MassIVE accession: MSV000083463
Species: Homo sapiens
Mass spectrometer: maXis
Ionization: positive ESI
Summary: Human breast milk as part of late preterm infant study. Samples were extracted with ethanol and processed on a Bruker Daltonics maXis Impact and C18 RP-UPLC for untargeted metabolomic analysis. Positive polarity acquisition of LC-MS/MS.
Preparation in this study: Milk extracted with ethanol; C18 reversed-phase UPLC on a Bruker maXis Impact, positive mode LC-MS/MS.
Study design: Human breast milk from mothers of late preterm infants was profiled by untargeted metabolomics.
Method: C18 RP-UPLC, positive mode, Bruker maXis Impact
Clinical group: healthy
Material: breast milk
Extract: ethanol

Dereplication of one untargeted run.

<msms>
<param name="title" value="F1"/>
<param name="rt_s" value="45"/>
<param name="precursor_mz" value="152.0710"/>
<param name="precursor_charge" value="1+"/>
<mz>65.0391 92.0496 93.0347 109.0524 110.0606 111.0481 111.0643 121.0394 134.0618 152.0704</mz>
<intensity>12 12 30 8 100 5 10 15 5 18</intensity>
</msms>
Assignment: C8H9NO2, seen as [M+H]+. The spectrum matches Acetaminophen, CC(=O)Nc1ccc(O)cc1 (MSI level 2). Could also be 3-Acetamidophenol (CC(=O)Nc1cccc(O)c1).
Peak formulas, by exact mass: m/z 65.0391 C5H5+ loss of C3H5NO2; m/z 92.0496 C6H6N+ loss of C2H4O2; m/z 93.0347 C6H5O+ loss of C2H5NO; m/z 110.0606 C6H8NO+ loss of C2H2O; m/z 152.0704 precursor

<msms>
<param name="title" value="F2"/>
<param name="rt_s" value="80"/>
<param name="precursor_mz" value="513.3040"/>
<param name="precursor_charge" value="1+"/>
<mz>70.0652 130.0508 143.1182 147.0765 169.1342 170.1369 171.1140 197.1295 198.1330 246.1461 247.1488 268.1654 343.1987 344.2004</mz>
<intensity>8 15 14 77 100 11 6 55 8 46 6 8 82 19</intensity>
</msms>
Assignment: Likely formula C23H40N6O7 ([M+H]+, ion C23H41N6O7+). Likely class: Polypeptides. (p = 1.00).
Ranked candidates for C23H40N6O7 [M+H]+: 0.22 CC(N)C(=O)NC(C(=O)N1CCCC1C(=O)NC(C(=O)NC(CCC(N)=O)C(=O)O)C(C)C)C(C)C (in silico); 0.78 something else
Peak formulas, by exact mass: m/z 70.0652 C4H8N+; m/z 130.0508 C5H8NO3+; m/z 143.1182 C7H15N2O+; m/z 147.0765 C5H11N2O3+; m/z 169.1342 C9H17N2O+; m/z 171.1140 C8H15N2O2+; m/z 197.1295 C10H17N2O2+; m/z 246.1461 C10H20N3O4+; m/z 343.1987 C15H27N4O5+ loss of C8H14N2O2

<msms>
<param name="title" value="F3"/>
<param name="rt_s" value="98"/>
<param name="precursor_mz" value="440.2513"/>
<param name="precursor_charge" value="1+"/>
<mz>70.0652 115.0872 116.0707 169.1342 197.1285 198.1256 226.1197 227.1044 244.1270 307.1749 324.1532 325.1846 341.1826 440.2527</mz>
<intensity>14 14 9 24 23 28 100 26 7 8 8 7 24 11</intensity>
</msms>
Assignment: Likely formula C20H33N5O6 ([M+H]+, ion C20H34N5O6+). (p = 1.00).
Ranked candidates for C20H33N5O6 [M+H]+: 0.22 CC(C)C(N)C(=O)N1CCCC1C(=O)NC(CCC(N)=O)C(=O)N1CCCC1C(=O)O (in silico); 0.78 something else
Peak formulas, by exact mass: m/z 70.0652 C4H8N+; m/z 115.0872 C5H11N2O+; m/z 116.0707 C5H10NO2+; m/z 169.1342 C9H17N2O+; m/z 197.1285 C10H17N2O2+; m/z 227.1044 C10H15N2O4+; m/z 244.1270 C5H18N5O6+ loss of C15H16; m/z 341.1826 C15H25N4O5+ loss of C5H9NO; m/z 440.2527 precursor

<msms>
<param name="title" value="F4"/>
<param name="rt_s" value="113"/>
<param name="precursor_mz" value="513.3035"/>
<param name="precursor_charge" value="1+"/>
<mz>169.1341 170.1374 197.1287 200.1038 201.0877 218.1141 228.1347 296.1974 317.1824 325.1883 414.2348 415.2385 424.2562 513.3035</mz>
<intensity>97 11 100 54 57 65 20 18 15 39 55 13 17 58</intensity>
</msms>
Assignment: Likely formula C23H40N6O7 ([M+H]+, ion C23H41N6O7+). (p = 0.98).
Ranked candidates for C23H40N6O7 [M+H]+: 0.21 CC(NC(=O)C(CCC(N)=O)NC(=O)C(NC(=O)C1CCCN1C(=O)C(N)C(C)C)C(C)C)C(=O)O (in silico); 0.79 something else
Peak formulas, by exact mass: m/z 169.1341 C9H17N2O+; m/z 197.1287 C10H17N2O2+; m/z 200.1038 C8H14N3O3+; m/z 201.0877 C8H13N2O4+; m/z 218.1141 C8H16N3O4+; m/z 228.1347 C10H18N3O3+; m/z 296.1974 C15H26N3O3+; m/z 317.1824 C13H25N4O5+ loss of C10H16N2O2; m/z 325.1883 C15H25N4O4+ loss of C8H16N2O3; m/z 414.2348 C18H32N5O6+ loss of C5H9NO; m/z 424.2562 C20H34N5O5+ loss of C3H7NO2; m/z 513.3035 precursor

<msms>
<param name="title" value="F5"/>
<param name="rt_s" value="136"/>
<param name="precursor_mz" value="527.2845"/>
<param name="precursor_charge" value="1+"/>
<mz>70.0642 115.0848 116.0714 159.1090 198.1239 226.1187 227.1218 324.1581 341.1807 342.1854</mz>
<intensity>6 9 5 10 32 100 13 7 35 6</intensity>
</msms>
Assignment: Likely formula C23H38N6O8 ([M+H]+, ion C23H39N6O8+). (p = 0.99).
Ranked candidates for C23H38N6O8 [M+H]+: 0.16 CC(C)C(NC(=O)C(N)CO)C(=O)N1CCCC1C(=O)NC(CCC(N)=O)C(=O)N1CCCC1C(=O)O (in silico); 0.84 something else
Peak formulas, by exact mass: m/z 116.0714 C5H10NO2+; m/z 198.1239 C9H16N3O2+

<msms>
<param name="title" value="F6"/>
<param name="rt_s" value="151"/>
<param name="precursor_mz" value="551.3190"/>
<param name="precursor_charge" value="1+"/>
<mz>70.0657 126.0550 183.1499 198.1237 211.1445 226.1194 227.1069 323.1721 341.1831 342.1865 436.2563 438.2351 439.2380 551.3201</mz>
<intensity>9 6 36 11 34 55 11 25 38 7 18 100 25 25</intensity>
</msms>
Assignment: Likely formula C26H42N6O7 ([M+H]+, ion C26H43N6O7+). Likely class: Polypeptides. (p = 0.99).
Ranked candidates for C26H42N6O7 [M+H]+: 0.08 CCC(C)C(N)C(=O)N1CCCC1C(=O)N1CCCC1C(=O)NC(CCC(N)=O)C(=O)N1CCCC1C(=O)O (in silico); 0.04 CC(C)CC(N)C(=O)N1CCCC1C(=O)N1CCCC1C(=O)NC(CCC(N)=O)C(=O)N1CCCC1C(=O)O (in silico); 0.88 something else
Peak formulas, by exact mass: m/z 70.0657 C4H8N+; m/z 126.0550 C6H8NO2+; m/z 198.1237 C9H16N3O2+; m/z 211.1445 C11H19N2O2+; m/z 227.1069 C15H15O2+; m/z 323.1721 C15H23N4O4+; m/z 341.1831 C15H25N4O5+; m/z 436.2563 C21H34N5O5+ loss of C5H9NO2; m/z 438.2351 C20H32N5O6+ loss of C6H11NO; m/z 551.3201 precursor

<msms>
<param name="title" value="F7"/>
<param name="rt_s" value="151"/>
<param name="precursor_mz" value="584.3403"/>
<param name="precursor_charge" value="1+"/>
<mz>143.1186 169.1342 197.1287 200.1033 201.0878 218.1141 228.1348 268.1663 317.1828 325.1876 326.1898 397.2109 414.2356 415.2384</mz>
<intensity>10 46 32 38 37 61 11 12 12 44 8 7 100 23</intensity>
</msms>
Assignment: Likely formula C26H45N7O8 ([M+H]+, ion C26H46N7O8+). (p = 0.98).
Peak formulas, by exact mass: m/z 143.1186 C7H15N2O+; m/z 169.1342 C9H17N2O+; m/z 197.1287 C10H17N2O2+; m/z 200.1033 C8H14N3O3+; m/z 201.0878 C8H13N2O4+; m/z 218.1141 C8H16N3O4+; m/z 228.1348 C10H18N3O3+; m/z 268.1663 C13H22N3O3+; m/z 317.1828 C13H25N4O5+; m/z 414.2356 C18H32N5O6+ loss of C8H14N2O2

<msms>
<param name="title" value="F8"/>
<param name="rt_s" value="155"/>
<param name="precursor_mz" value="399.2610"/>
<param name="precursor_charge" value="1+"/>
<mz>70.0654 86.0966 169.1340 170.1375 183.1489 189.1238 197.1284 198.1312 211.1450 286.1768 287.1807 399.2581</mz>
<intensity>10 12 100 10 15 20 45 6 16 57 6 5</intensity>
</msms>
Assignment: Likely formula C19H34N4O5 ([M+H]+, ion C19H35N4O5+). (p = 0.99).
Ranked candidates for C19H34N4O5 [M+H]+: 0.14 CCC(C)C(N)C(=O)N1CCCC1C(=O)NC(C(=O)NC(C)C(=O)O)C(C)C (in silico); 0.06 CC(C)CC(N)C(=O)N1CCCC1C(=O)NC(C(=O)NC(C)C(=O)O)C(C)C (in silico); 0.80 something else
Peak formulas, by exact mass: m/z 70.0654 C4H8N+; m/z 86.0966 C5H12N+; m/z 169.1340 C9H17N2O+; m/z 189.1238 C8H17N2O3+; m/z 197.1284 C10H17N2O2+; m/z 211.1450 C11H19N2O2+ loss of C8H16N2O3; m/z 286.1768 C13H24N3O4+ loss of C6H11NO; m/z 399.2581 precursor
